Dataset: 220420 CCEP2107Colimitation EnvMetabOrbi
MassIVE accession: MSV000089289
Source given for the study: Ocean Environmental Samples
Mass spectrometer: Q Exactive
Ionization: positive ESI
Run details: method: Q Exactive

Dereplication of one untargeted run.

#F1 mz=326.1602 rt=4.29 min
[127.0755,100] C7H11O2+
[113.0598,33] C6H9O2+
[103.0391,22] C4H7O3+
[309.1345,6] C16H21O6+ loss of NH3
[326.1606,6] precursor
[89.0599,5] C4H9O2+
[291.1229,5] C16H19O5+ loss of H2O + NH3
[87.0443,4] C4H7O2+
[117.0547,4]
[133.0860,4]
[163.0967,3]
[308.1135,3]
[83.0493,3]
[263.1280,2]
[273.1125,2]
[101.0598,2]
[308.1502,2]
[245.1206,2]
[291.1478,2]
[141.0910,2]
[203.1069,2]
[280.1548,2]
[191.0915,2]
[171.0653,2]
[233.1385,2]
[195.1226,2]
[217.1234,2]
[161.0963,1]
[248.0918,1]
[103.0754,1]
[177.1122,1]
[262.1087,1]
[175.1119,1]
[147.0651,1]
[248.1283,1]
[294.1341,1]
Call: Ion formula C16H24NO6+; adduct and structure open.

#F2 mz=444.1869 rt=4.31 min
[113.0598,100] C6H9O2+
[103.0391,12] C4H7O3+
[409.1507,10] C20H25O9+ loss of H2O + NH3
[391.1394,9] C20H23O8+ loss of 2 H2O + NH3
[87.0442,8] C4H7O2+
[131.0704,7] C6H11O3+
[363.1446,7] C19H23O7+ loss of CH7NO3
[345.1345,6] C19H21O6+ loss of CH9NO4
[89.0599,6] C4H9O2+
[133.0861,4] C6H13O3+
[373.1285,4] C20H21O7+ loss of H9NO3
[103.0755,4]
[299.1286,4]
[317.1393,4]
[351.2021,4]
[97.0286,3]
[381.2129,3]
[327.1234,3]
[381.1560,3]
[427.1635,3]
[285.1128,3]
[257.1172,3]
[331.1183,3]
[155.0706,3]
[349.1293,3]
[391.1786,2]
[175.0968,2]
[303.1233,2]
[271.1334,2]
[373.1668,2]
[219.1230,2]
[95.0492,2]
[363.1066,2]
[313.1075,2]
[243.1016,2]
[301.1443,2]
Call: C20H30NO10+; most likely C20H26O10 as [M+NH4]+. No structure assigned.

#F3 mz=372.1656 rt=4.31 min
[337.1283,100] C17H21O7+ loss of H2O + NH3
[291.1228,57] C16H19O5+ loss of CH7NO3
[319.1176,56] C17H19O6+ loss of 2 H2O + NH3
[355.1390,54] C17H23O8+ loss of NH3
[273.1123,39] C16H17O4+ loss of CH9NO4
[309.1333,38] C16H21O6+ loss of CH5NO2
[337.1653,35]
[319.1543,33]
[245.1175,30] C15H17O3+
[263.1279,20] C15H19O4+
[301.1072,20] C17H17O5+ loss of H9NO3
[231.1021,19] C14H15O3+
[301.1438,19]
[273.1483,18]
[277.1073,18] C15H17O5+ loss of C2H9NO3
[203.1067,17] C13H15O2+
[291.1587,16]
[217.1225,16] C14H17O2+
[89.0599,15] C4H9O2+
[229.1229,15] C15H17O2+
[249.1123,14] C14H17O4+
[227.1075,14] C15H15O2+
[259.0967,14] C15H15O4+
[247.1331,13] C15H19O3+
[187.1118,12] C13H15O+
[133.0860,12] C6H13O3+
[217.0869,11]
[189.0911,11] C12H13O2+
[295.1178,11] C15H19O6+ loss of C2H7NO2
[143.1068,11] C8H15O2+
[99.0805,11] C6H11O+
[215.1072,11] C14H15O2+
[173.0961,11] C12H13O+
[161.0963,11] C11H13O+
[231.1379,10] C15H19O2+
[201.1274,10] C14H17O+
Call: C17H26NO8+; most likely C17H22O8 as [M+NH4]+. No structure assigned.

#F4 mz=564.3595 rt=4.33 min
[89.0599,100] C4H9O2+ (*CCOCCO)
[133.0861,68] C6H13O3+ (*CCOCCOCCO)
[177.1121,18] C8H17O4+ (*CCOCCOCCOCCO)
[87.0441,12] C4H7O2+
[256.1906,8] C14H26NO3+
[109.0648,5] C7H9O+
[529.1725,5]
[95.0491,5] C6H7O+
[547.3333,4] C24H51O13+ loss of NH3
[131.0705,4] C6H11O3+
[511.1660,4]
[121.0652,4]
[167.0706,4]
[151.0755,4]
[137.0599,3]
[135.0804,3]
[153.0546,3]
[99.0442,3]
[177.0914,3]
[125.0597,3]
[93.0699,3]
[111.0442,3]
[161.0960,3]
[173.0959,3]
[155.0708,3]
[159.0808,3]
[123.0804,3]
[165.0912,3]
[163.0753,3]
[175.0756,3]
[149.0597,3]
[147.0803,3]
[181.0860,3]
[187.0759,3]
[97.0652,2]
[131.0858,2]
Call: C24H50O13, seen as [M+NH4]+; assigned to dodecaethylene glycol, OCCOCCOCCOCCOCCOCCOCCOCCOCCOCCOCCOCCO. Likely class: Organooxygen compounds.
Ranked candidates for C24H50O13 [M+NH4]+: dodecaethylene glycol, OCCOCCOCCOCCOCCOCCOCCOCCOCCOCCOCCOCCO, p=92% | none of these, p=8%

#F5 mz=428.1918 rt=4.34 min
[393.1552,100] C20H25O8+ loss of H2O + NH3
[375.1444,84] C20H23O7+ loss of 2 H2O + NH3
[347.1495,63] C19H23O6+ loss of CH7NO3
[329.1387,57] C19H21O5+ loss of CH9NO4
[393.1166,55]
[357.1337,41] C20H21O6+ loss of H9NO3
[347.1121,40] C18H19O7+ loss of C2H11NO2
[301.1439,37] C18H21O4+
[375.1060,34]
[365.1227,32] C18H21O8+ loss of C2H9NO
[411.1666,32]
[365.1607,30] C19H25O7+ loss of CH5NO2
[283.1329,28] C18H19O3+
[311.1279,28] C19H19O4+
[411.1262,26]
[287.1279,25] C17H19O4+
[301.1074,25] C17H17O5+
[315.1230,24] C18H19O5+
[329.1015,23] C18H17O6+ loss of C2H13NO3
[333.1340,23] C18H21O6+ loss of C2H9NO3
[273.1125,23]
[269.1176,22] C17H17O3+
[241.1224,20]
[257.1175,19]
[319.1178,19] C17H19O6+
[255.1381,18] C17H19O2+
[351.1446,17] C18H23O7+ loss of C2H7NO2
[103.0391,16] C4H7O3+
[227.1072,16] C15H15O2+
[215.1077,16] C14H15O2+
[357.1707,16]
[255.1018,16]
[285.1486,16] C18H21O3+
[229.1227,15] C15H17O2+
[171.0652,15] C8H11O4+
[259.0969,15]
Call: C20H30NO9+; most likely C20H26O9 as [M+NH4]+. No structure assigned.
